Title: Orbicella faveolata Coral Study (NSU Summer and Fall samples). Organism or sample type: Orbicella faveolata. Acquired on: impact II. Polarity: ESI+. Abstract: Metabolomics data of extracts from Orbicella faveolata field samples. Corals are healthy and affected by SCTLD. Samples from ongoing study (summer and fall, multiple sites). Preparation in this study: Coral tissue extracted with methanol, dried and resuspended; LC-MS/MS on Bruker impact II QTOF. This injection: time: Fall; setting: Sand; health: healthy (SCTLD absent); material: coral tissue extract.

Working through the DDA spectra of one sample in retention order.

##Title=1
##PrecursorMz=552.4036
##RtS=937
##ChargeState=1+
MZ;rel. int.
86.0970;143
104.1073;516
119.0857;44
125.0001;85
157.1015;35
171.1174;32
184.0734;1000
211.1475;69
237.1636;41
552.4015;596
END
[M+H]+ of LPC 20:0, C28H58NO7P (rule-based lipid annotation).
Assigned peaks: m/z 86.0970 C5H12N+ | m/z 104.1073 C5H14NO+ | m/z 119.0857 C9H11+ | m/z 125.0001 C2H6O4P+ | m/z 184.0734 C5H15NO4P+ | m/z 211.1475 C9H24O3P+ | m/z 237.1636 C18H21+ | m/z 552.4015 precursor

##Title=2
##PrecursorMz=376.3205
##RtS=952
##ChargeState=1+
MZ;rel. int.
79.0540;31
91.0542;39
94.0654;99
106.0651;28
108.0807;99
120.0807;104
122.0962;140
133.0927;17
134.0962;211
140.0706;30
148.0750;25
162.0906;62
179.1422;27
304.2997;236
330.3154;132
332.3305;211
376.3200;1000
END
Composition C24H42NO2+; not identified further.
Assigned peaks: m/z 79.0540 C6H7+ | m/z 91.0542 C7H7+ | m/z 94.0654 C6H8N+ | m/z 106.0651 C7H8N+ | m/z 108.0807 C7H10N+ | m/z 120.0807 C8H10N+ | m/z 122.0962 C8H12N+ | m/z 134.0962 C9H12N+ | m/z 140.0706 C7H10NO2+ | m/z 304.2997 C21H38N+ | m/z 330.3154 C23H40N+ | m/z 376.3200 precursor

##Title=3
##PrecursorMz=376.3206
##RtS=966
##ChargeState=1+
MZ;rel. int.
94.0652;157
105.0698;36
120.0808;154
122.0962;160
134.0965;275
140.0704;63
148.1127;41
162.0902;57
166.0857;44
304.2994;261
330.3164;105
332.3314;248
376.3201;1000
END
Composition C24H42NO2+; not identified further.
Assigned peaks: m/z 94.0652 C6H8N+ | m/z 105.0698 C8H9+ | m/z 120.0808 C8H10N+ | m/z 122.0962 C8H12N+ | m/z 134.0965 C9H12N+ | m/z 140.0704 C7H10NO2+ | m/z 148.1127 C10H14N+ | m/z 304.2994 C21H38N+ | m/z 330.3164 C23H40N+ | m/z 332.3314 C23H42N+ | m/z 376.3201 precursor

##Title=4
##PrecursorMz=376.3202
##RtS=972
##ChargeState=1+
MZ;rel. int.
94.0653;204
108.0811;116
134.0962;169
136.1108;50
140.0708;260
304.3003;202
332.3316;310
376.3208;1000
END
Composition C24H42NO2+; not identified further.
Assigned peaks: m/z 94.0653 C6H8N+ | m/z 108.0811 C7H10N+ | m/z 134.0962 C9H12N+ | m/z 140.0708 C7H10NO2+ | m/z 304.3003 C21H38N+ | m/z 332.3316 C23H42N+ | m/z 376.3208 precursor

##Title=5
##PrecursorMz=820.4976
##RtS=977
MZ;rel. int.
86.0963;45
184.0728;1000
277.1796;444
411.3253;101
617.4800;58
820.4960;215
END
Unassigned.
